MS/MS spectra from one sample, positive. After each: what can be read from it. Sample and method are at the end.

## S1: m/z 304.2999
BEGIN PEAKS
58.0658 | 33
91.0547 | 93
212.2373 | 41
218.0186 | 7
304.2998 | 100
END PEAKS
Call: Benzododecinium, CCCCCCCCCCCC[N+](C)(C)Cc1ccccc1 or a close isomer (C21H38N, [M]+). Likely class: Benzene and substituted derivatives. (p = 0.97). It comes off at 9.1 min.
Peaks: m/z 58.0658 C3H8N+; m/z 91.0547 C7H7+; m/z 212.2373 C14H30N+ loss of C7H8; m/z 304.2998 C21H38N+ precursor
Possible structures for C21H38N [M]+ (probability): Benzododecinium, CCCCCCCCCCCC[N+](C)(C)Cc1ccccc1 97%; not listed 3%

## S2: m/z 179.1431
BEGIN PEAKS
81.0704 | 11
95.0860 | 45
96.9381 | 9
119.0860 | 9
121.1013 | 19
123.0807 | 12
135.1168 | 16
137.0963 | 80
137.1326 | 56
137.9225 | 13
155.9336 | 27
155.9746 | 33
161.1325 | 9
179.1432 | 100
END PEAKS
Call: Ion formula C12H19O+; adduct and structure open. (p = 1.00). It comes off at 9.2 min.
Peaks: m/z 81.0704 C6H9+ loss of C6H10O; m/z 95.0860 C7H11+ loss of C5H8O; m/z 119.0860 C9H11+ loss of C3H8O; m/z 121.1013 C9H13+ loss of C3H6O; m/z 123.0807 C8H11O+ loss of C4H8; m/z 135.1168 C10H15+ loss of C2H4O; m/z 137.0963 C9H13O+ loss of C3H6; m/z 137.1326 C10H17+ loss of C2H2O; m/z 161.1325 C12H17+ loss of H2O; m/z 179.1432 C12H19O+ precursor

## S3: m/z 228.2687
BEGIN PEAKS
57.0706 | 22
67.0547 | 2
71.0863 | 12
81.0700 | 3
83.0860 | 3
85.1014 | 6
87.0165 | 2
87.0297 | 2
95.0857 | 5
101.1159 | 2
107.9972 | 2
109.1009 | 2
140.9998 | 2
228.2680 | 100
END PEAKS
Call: Ion formula C15H34N+; adduct and structure open. Likely class: Organonitrogen compounds. (p = 1.00). It comes off at 9.2 min.
Peaks: m/z 57.0706 C4H9+ loss of C11H25N; m/z 71.0863 C5H11+ loss of C10H23N; m/z 83.0860 C6H11+ loss of C9H23N; m/z 85.1014 C6H13+ loss of C9H21N; m/z 228.2680 C15H34N+ precursor

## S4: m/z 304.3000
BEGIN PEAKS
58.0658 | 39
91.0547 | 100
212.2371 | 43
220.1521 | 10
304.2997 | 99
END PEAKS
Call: Benzododecinium, CCCCCCCCCCCC[N+](C)(C)Cc1ccccc1 or a close isomer (C21H38N, [M]+). (p = 0.97). It comes off at 9.2 min.
Peaks: m/z 58.0658 C3H8N+; m/z 91.0547 C7H7+; m/z 212.2371 C14H30N+ loss of C7H8; m/z 304.2997 C21H38N+ precursor
Possible structures for C21H38N [M]+ (probability): Benzododecinium, CCCCCCCCCCCC[N+](C)(C)Cc1ccccc1 97%; not listed 3%

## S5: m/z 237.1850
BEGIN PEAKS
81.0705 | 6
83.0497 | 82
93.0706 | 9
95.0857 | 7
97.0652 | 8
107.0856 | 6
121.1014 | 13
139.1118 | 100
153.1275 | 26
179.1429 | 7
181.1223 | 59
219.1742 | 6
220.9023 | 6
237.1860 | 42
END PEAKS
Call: Ion formula C15H25O2+; adduct and structure open. (p = 1.00). It comes off at 9.3 min.
Peaks: m/z 81.0705 C6H9+ loss of C9H16O2; m/z 83.0497 C5H7O+ loss of C10H18O; m/z 93.0706 C7H9+ loss of C8H16O2; m/z 95.0857 C7H11+ loss of C8H14O2; m/z 97.0652 C6H9O+ loss of C9H16O; m/z 107.0856 C8H11+ loss of C7H14O2; m/z 121.1014 C9H13+ loss of C6H12O2; m/z 139.1118 C9H15O+ loss of C6H10O; m/z 153.1275 C10H17O+ loss of C5H8O; m/z 179.1429 C12H19O+ loss of C3H6O; m/z 181.1223 C11H17O2+ loss of C4H8; m/z 219.1742 C15H23O+ loss of H2O; m/z 237.1860 C15H25O2+ precursor

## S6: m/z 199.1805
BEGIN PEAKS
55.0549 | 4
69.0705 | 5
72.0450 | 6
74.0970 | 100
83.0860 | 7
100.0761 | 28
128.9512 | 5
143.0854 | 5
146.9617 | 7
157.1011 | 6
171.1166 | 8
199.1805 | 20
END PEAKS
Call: Ion C11H23N2O+, likely [M+H]+ of C11H22N2O; structure open. Likely class: Organic carbonic acids and derivatives. (p = 0.92). It comes off at 9.3 min.
Peaks: m/z 55.0549 C4H7+ loss of C7H16N2O; m/z 69.0705 C5H9+ loss of C6H14N2O; m/z 72.0450 C3H6NO+ loss of C8H17N; m/z 74.0970 C4H12N+ loss of C7H11NO; m/z 83.0860 C6H11+ loss of C5H12N2O; m/z 100.0761 C5H10NO+ loss of C6H13N; m/z 199.1805 C11H23N2O+ precursor
Possible structures for C11H22N2O [M+H]+ (probability): 3-cyclohexyl-1,1-diethylurea, CCN(CC)C(=O)NC1CCCCC1 20%; not listed 80%

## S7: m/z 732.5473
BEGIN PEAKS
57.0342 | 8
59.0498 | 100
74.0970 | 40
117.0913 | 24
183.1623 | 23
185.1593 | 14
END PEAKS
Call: Ion formula C36H78NO13+; adduct and structure open. (p = 0.96). It comes off at 9.3 min.
Peaks: m/z 57.0342 C3H5O+; m/z 59.0498 C3H7O+; m/z 117.0913 C6H13O2+

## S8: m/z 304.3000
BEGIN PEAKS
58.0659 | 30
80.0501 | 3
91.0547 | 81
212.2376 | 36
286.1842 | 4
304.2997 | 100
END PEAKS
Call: Benzododecinium, CCCCCCCCCCCC[N+](C)(C)Cc1ccccc1 or a close isomer (C21H38N, [M]+). (p = 0.96). It comes off at 9.3 min.
Peaks: m/z 58.0659 C3H8N+; m/z 80.0501 C5H6N+; m/z 91.0547 C7H7+; m/z 212.2376 C14H30N+ loss of C7H8; m/z 304.2997 C21H38N+ precursor
Possible structures for C21H38N [M]+ (probability): Benzododecinium, CCCCCCCCCCCC[N+](C)(C)Cc1ccccc1 96%; not listed 4%

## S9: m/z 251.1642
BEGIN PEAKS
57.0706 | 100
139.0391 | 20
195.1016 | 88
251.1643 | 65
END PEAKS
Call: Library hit: 3,5-Di-Tert-Butyl-4-Hydroxybenzoic Acid; C15H22O3; [M+H]+; c1(C(C)(C)C)cc(C(=O)O)cc(C(C)(C)C)c1O. Belongs to Benzenoids / Benzene and substituted derivatives. It comes off at 9.3 min.
Peaks: m/z 57.0706 C4H9+ (piece *C(C)(C)C); m/z 139.0391 C7H7O3+ loss of C8H16; m/z 195.1016 C11H15O3+ (piece *c1cc(C(=O)O)cc(C(C)(C)C)c1O); m/z 251.1643 C15H23O3+ precursor

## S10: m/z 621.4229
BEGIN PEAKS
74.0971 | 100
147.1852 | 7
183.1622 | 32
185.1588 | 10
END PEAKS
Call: No confident match or formula. It comes off at 9.4 min.

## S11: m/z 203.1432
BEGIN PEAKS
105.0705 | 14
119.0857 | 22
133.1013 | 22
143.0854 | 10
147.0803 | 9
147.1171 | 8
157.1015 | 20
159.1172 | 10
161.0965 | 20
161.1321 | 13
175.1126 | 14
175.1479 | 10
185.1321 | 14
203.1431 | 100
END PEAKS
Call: Ion formula C14H19O+; adduct and structure open. (p = 1.00). It comes off at 9.4 min.
Peaks: m/z 105.0705 C8H9+ loss of C6H10O; m/z 119.0857 C9H11+ loss of C5H8O; m/z 133.1013 C10H13+ loss of C4H6O; m/z 143.0854 C11H11+ loss of C3H8O; m/z 147.0803 C10H11O+ loss of C4H8; m/z 147.1171 C11H15+ loss of C3H4O; m/z 157.1015 C12H13+ loss of C2H6O; m/z 159.1172 C12H15+ loss of C2H4O; m/z 161.0965 C11H13O+ loss of C3H6; m/z 161.1321 C12H17+ loss of C2H2O; m/z 175.1126 C12H15O+ loss of C2H4; m/z 175.1479 C13H19+ loss of CO; m/z 185.1321 C14H17+ loss of H2O; m/z 203.1431 C14H19O+ precursor

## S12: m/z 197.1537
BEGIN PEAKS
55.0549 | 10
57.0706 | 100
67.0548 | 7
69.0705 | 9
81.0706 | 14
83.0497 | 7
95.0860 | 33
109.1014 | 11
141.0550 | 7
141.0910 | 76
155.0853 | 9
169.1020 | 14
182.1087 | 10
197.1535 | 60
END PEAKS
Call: Ion C12H21O2+, likely [M+H]+ of C12H20O2; structure open. (p = 0.95). It comes off at 9.5 min.
Peaks: m/z 55.0549 C4H7+ loss of C8H14O2; m/z 57.0706 C4H9+ loss of C8H12O2; m/z 67.0548 C5H7+ loss of C7H14O2; m/z 69.0705 C5H9+ loss of C7H12O2; m/z 81.0706 C6H9+ loss of C6H12O2; m/z 83.0497 C5H7O+ loss of C7H14O; m/z 95.0860 C7H11+ loss of C5H10O2; m/z 109.1014 C8H13+ loss of C4H8O2; m/z 141.0910 C8H13O2+ loss of C4H8; m/z 197.1535 C12H21O2+ precursor

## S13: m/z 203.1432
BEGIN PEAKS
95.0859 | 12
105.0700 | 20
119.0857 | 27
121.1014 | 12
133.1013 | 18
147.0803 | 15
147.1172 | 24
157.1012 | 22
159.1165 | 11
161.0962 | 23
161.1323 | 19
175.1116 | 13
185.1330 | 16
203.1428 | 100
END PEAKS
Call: Ion formula C14H19O+; adduct and structure open. (p = 1.00). It comes off at 9.5 min.
Peaks: m/z 95.0859 C7H11+ loss of C7H8O; m/z 105.0700 C8H9+ loss of C6H10O; m/z 119.0857 C9H11+ loss of C5H8O; m/z 121.1014 C9H13+ loss of C5H6O; m/z 133.1013 C10H13+ loss of C4H6O; m/z 147.0803 C10H11O+ loss of C4H8; m/z 147.1172 C11H15+ loss of C3H4O; m/z 157.1012 C12H13+ loss of C2H6O; m/z 159.1165 C12H15+ loss of C2H4O; m/z 161.0962 C11H13O+ loss of C3H6; m/z 161.1323 C12H17+ loss of C2H2O; m/z 175.1116 C12H15O+ loss of C2H4; m/z 185.1330 C14H17+ loss of H2O; m/z 203.1428 C14H19O+ precursor

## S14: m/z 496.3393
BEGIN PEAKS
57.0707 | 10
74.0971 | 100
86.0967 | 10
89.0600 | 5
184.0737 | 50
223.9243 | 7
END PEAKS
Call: Ion formula C24H51NO7P+; adduct and structure open. Likely class: Glycerophospholipids. (p = 1.00). It comes off at 9.7 min.
Peaks: m/z 57.0707 C4H9+; m/z 74.0971 C4H12N+; m/z 86.0967 C5H12N+; m/z 184.0737 C5H15NO4P+

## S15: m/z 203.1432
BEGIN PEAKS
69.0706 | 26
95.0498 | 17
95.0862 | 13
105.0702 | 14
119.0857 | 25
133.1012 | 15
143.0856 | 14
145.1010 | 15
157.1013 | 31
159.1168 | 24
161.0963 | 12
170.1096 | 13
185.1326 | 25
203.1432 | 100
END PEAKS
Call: Ion formula C14H19O+; adduct and structure open. (p = 1.00). It comes off at 9.7 min.
Peaks: m/z 69.0706 C5H9+ loss of C9H10O; m/z 95.0498 C6H7O+ loss of C8H12; m/z 95.0862 C7H11+ loss of C7H8O; m/z 105.0702 C8H9+ loss of C6H10O; m/z 119.0857 C9H11+ loss of C5H8O; m/z 133.1012 C10H13+ loss of C4H6O; m/z 143.0856 C11H11+ loss of C3H8O; m/z 145.1010 C11H13+ loss of C3H6O; m/z 157.1013 C12H13+ loss of C2H6O; m/z 159.1168 C12H15+ loss of C2H4O; m/z 161.0963 C11H13O+ loss of C3H6; m/z 170.1096 C13H14+•; m/z 185.1326 C14H17+ loss of H2O; m/z 203.1432 C14H19O+ precursor

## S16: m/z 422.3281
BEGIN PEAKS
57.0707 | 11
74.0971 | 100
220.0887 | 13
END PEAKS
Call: Unassigned. It comes off at 9.8 min.

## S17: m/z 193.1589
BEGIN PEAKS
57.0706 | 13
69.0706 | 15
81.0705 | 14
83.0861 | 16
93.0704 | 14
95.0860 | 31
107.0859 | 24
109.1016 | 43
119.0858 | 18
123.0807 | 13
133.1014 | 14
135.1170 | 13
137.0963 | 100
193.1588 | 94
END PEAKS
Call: Ion C13H21O+, likely [M+H]+ of C13H20O; structure open. (p = 0.80). It comes off at 9.8 min.
Peaks: m/z 57.0706 C4H9+ loss of C9H12O; m/z 69.0706 C5H9+ loss of C8H12O; m/z 81.0705 C6H9+ loss of C7H12O; m/z 83.0861 C6H11+ loss of C7H10O; m/z 93.0704 C7H9+ loss of C6H12O; m/z 95.0860 C7H11+ loss of C6H10O; m/z 107.0859 C8H11+ loss of C5H10O; m/z 109.1016 C8H13+ loss of C5H8O; m/z 119.0858 C9H11+ loss of C4H10O; m/z 123.0807 C8H11O+ loss of C5H10; m/z 133.1014 C10H13+ loss of C3H8O; m/z 135.1170 C10H15+ loss of C3H6O; m/z 137.0963 C9H13O+ loss of C4H8; m/z 193.1588 C13H21O+ precursor
Possible structures for C13H20O [M+H]+ (probability): beta-ionone, CC(=O)C=CC1=C(C)CCCC1(C)C 29%; 2-methyl-3-(2,6,6-trimethylcyclohex-2-en-1-yl)prop-2-enal, CC(C=O)=CC1C(C)=CCCC1(C)C 4%; 3a,6-dimethyl-6a-propan-2-yl-3,4-dihydro-1H-pentalen-2-one, CC1=CCC2(C)CC(=O)CC12C(C)C 4%; CC(C)=C1CCC2(C)CC(=O)CC12C 3%; not listed 60%

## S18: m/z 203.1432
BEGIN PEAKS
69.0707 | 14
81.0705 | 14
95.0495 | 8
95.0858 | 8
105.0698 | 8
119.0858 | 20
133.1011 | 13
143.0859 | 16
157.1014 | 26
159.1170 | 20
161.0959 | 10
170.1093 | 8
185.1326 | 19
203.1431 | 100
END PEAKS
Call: Level 3: related to the [M+H-2H2O]+ ion of Dihydrojasmonic Acid, CCCCCC1C(=O)CCC1CC(=O)O, with +C2H2 (+26.0157 Da). Ion formula C14H19O+. Likely change: C2H2 more (two carbons and a double bond). Treat the relationship as a lead only. It comes off at 9.8 min.
Peaks: m/z 69.0707 C5H9+ loss of C9H10O; m/z 81.0705 C6H9+ loss of C8H10O; m/z 95.0495 C6H7O+ loss of C8H12; m/z 95.0858 C7H11+ loss of C7H8O; m/z 105.0698 C8H9+ loss of C6H10O; m/z 119.0858 C9H11+ loss of C5H8O; m/z 133.1011 C10H13+ loss of C4H6O; m/z 143.0859 C11H11+ loss of C3H8O; m/z 157.1014 C12H13+ loss of C2H6O; m/z 159.1170 C12H15+ loss of C2H4O; m/z 161.0959 C11H13O+ loss of C3H6; m/z 170.1093 C13H14+•; m/z 185.1326 C14H17+ loss of H2O; m/z 203.1431 C14H19O+ precursor

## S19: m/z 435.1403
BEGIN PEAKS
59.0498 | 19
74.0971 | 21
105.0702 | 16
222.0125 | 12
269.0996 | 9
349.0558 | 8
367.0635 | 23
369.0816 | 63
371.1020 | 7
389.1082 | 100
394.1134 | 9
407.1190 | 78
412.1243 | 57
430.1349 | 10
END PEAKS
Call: No confident match or formula. It comes off at 9.8 min.

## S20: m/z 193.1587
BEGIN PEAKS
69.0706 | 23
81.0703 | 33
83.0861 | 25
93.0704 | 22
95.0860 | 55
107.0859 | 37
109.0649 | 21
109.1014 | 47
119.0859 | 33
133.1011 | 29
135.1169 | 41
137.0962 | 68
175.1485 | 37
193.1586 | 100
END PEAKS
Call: Ion formula C13H21O+; adduct and structure open. (p = 1.00). It comes off at 9.9 min.
Peaks: m/z 69.0706 C5H9+ loss of C8H12O; m/z 81.0703 C6H9+ loss of C7H12O; m/z 83.0861 C6H11+ loss of C7H10O; m/z 93.0704 C7H9+ loss of C6H12O; m/z 95.0860 C7H11+ loss of C6H10O; m/z 107.0859 C8H11+ loss of C5H10O; m/z 109.0649 C7H9O+ loss of C6H12; m/z 109.1014 C8H13+ loss of C5H8O; m/z 119.0859 C9H11+ loss of C4H10O; m/z 133.1011 C10H13+ loss of C3H8O; m/z 135.1169 C10H15+ loss of C3H6O; m/z 137.0962 C9H13O+ loss of C4H8; m/z 175.1485 C13H19+ loss of H2O; m/z 193.1586 C13H21O+ precursor

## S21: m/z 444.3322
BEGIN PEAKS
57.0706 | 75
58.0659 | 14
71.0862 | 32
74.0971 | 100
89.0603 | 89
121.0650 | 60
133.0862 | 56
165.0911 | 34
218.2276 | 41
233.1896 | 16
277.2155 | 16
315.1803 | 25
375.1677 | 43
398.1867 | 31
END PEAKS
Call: Ion formula C24H46NO6+; adduct and structure open. Likely class: Benzene and substituted derivatives. (p = 1.00). It comes off at 10.1 min.
Peaks: m/z 57.0706 C4H9+; m/z 71.0862 C5H11+; m/z 121.0650 C8H9O+; m/z 165.0911 C10H13O2+; m/z 315.1803 C16H27O6+ loss of C8H19N

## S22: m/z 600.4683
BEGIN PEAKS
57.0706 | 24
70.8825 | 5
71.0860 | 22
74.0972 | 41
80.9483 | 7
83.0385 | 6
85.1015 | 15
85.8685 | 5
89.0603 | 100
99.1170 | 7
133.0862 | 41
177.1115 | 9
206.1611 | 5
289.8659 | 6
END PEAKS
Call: Ion formula C30H66NO10+; adduct and structure open. Likely class: Organooxygen compounds. (p = 1.00). It comes off at 10.4 min.
Peaks: m/z 57.0706 C4H9+; m/z 71.0860 C5H11+; m/z 85.1015 C6H13+; m/z 89.0603 C4H9O2+; m/z 99.1170 C7H15+; m/z 133.0862 C6H13O3+

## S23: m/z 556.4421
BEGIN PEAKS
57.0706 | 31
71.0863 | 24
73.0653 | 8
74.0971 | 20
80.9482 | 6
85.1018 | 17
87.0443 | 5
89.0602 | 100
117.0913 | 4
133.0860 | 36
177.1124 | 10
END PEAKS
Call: Ion formula C28H62NO9+; adduct and structure open. Likely class: Organooxygen compounds. (p = 1.00). It comes off at 10.5 min.
Peaks: m/z 57.0706 C4H9+; m/z 71.0863 C5H11+; m/z 73.0653 C4H9O+; m/z 85.1018 C6H13+; m/z 87.0443 C4H7O2+; m/z 89.0602 C4H9O2+; m/z 117.0913 C6H13O2+; m/z 133.0860 C6H13O3+; m/z 177.1124 C8H17O4+

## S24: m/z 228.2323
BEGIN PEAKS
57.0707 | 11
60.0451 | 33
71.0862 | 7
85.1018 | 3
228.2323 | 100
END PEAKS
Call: Ion C14H30NO+, likely [M+H]+ of C14H29NO; structure open. (p = 0.92). It comes off at 10.5 min.
Peaks: m/z 57.0707 C4H9+ loss of C10H21NO; m/z 60.0451 C2H6NO+ loss of C12H24; m/z 71.0862 C5H11+ loss of C9H19NO; m/z 85.1018 C6H13+ loss of C8H17NO; m/z 228.2323 C14H30NO+ precursor
Possible structures for C14H29NO [M+H]+ (probability): N-dodecylacetamide, CCCCCCCCCCCCNC(C)=O 29%; not listed 71%

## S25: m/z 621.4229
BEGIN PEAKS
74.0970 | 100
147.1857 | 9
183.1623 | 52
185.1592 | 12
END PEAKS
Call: Unassigned. It comes off at 10.6 min.

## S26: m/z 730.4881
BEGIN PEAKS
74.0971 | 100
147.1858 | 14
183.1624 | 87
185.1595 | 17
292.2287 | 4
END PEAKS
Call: Unknown. It comes off at 10.6 min.

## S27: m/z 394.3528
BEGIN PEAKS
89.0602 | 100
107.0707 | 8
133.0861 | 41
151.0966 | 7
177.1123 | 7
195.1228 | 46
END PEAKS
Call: Ion C21H48NO5+, likely [M+NH4]+ of C21H44O5; structure open. Likely class: Organooxygen compounds. (p = 0.98). It comes off at 10.7 min.
Peaks: m/z 107.0707 C4H11O3+; m/z 151.0966 C6H15O4+; m/z 195.1228 C8H19O5+ loss of C13H29N
Possible structures for C21H44O5 [M+NH4]+ (probability): 2-[2-[2-(2-tridecoxyethoxy)ethoxy]ethoxy]ethanol, CCCCCCCCCCCCCOCCOCCOCCOCCO 13%; 2-[2-[2-(2-tridecan-7-yloxyethoxy)ethoxy]ethoxy]ethanol, CCCCCCC(CCCCCC)OCCOCCOCCOCCO 6%; CCCCCCCCCCCC(C)OCCOCCOCCOCCO (in silico) 4%; not listed 77%

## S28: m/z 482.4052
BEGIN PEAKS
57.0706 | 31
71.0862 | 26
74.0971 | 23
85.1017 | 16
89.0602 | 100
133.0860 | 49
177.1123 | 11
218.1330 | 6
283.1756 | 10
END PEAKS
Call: Ion formula C25H56NO7+; adduct and structure open. Likely class: Organooxygen compounds. (p = 1.00). It comes off at 10.7 min.
Peaks: m/z 57.0706 C4H9+; m/z 71.0862 C5H11+; m/z 85.1017 C6H13+; m/z 283.1756 C12H27O7+ loss of C13H29N

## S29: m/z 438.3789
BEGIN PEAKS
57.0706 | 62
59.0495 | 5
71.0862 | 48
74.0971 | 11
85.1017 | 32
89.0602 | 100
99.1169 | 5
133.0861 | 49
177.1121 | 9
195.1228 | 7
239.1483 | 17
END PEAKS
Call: Ion C23H52NO6+, likely [M+NH4]+ of C23H48O6; structure open. Likely class: Organooxygen compounds. (p = 0.97). It comes off at 10.7 min.
Peaks: m/z 57.0706 C4H9+; m/z 59.0495 C3H7O+; m/z 71.0862 C5H11+; m/z 85.1017 C6H13+; m/z 99.1169 C7H15+; m/z 195.1228 C8H19O5+
Possible structures for C23H48O6 [M+NH4]+ (probability): 2-[2-[2-[2-(2-tridecoxyethoxy)ethoxy]ethoxy]ethoxy]ethanol, CCCCCCCCCCCCCOCCOCCOCCOCCOCCO 30%; not listed 70%

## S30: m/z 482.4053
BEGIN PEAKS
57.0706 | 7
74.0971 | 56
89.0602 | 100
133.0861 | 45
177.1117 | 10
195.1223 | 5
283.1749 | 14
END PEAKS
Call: Ion formula C25H56NO7+; adduct and structure open. Likely class: Organooxygen compounds. (p = 0.95). It comes off at 10.9 min.
Peaks: m/z 57.0706 C4H9+

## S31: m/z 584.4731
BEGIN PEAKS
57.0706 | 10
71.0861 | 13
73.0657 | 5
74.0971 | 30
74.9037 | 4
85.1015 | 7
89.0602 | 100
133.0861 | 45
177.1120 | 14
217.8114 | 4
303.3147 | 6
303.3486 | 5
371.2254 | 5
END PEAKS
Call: Ion formula C30H66NO9+; adduct and structure open. Likely class: Organooxygen compounds. (p = 0.97). It comes off at 10.9 min.
Peaks: m/z 57.0706 C4H9+; m/z 71.0861 C5H11+; m/z 73.0657 C4H9O+; m/z 85.1015 C6H13+; m/z 89.0602 C4H9O2+; m/z 133.0861 C6H13O3+; m/z 177.1120 C8H17O4+

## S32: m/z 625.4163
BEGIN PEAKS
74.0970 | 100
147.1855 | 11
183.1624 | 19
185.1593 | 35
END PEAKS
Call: No confident match or formula. It comes off at 11.0 min.

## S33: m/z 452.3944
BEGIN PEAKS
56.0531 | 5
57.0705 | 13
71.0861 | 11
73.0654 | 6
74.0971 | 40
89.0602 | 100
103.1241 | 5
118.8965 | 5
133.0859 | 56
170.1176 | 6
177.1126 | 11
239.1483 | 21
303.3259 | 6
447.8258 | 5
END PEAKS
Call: Ion formula C24H54NO6+; adduct and structure open. Likely class: Organooxygen compounds. (p = 1.00). It comes off at 11.0 min.
Peaks: m/z 57.0705 C4H9+; m/z 71.0861 C5H11+; m/z 73.0654 C4H9O+; m/z 170.1176 C9H16NO2+

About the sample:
Source given for the study: environmental samples
Acquired on: Q Exactive
Setting: shipboard incubation experiment
Material: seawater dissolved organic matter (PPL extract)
Method: LC-MS/MS positive mode, Q Exactive
Title: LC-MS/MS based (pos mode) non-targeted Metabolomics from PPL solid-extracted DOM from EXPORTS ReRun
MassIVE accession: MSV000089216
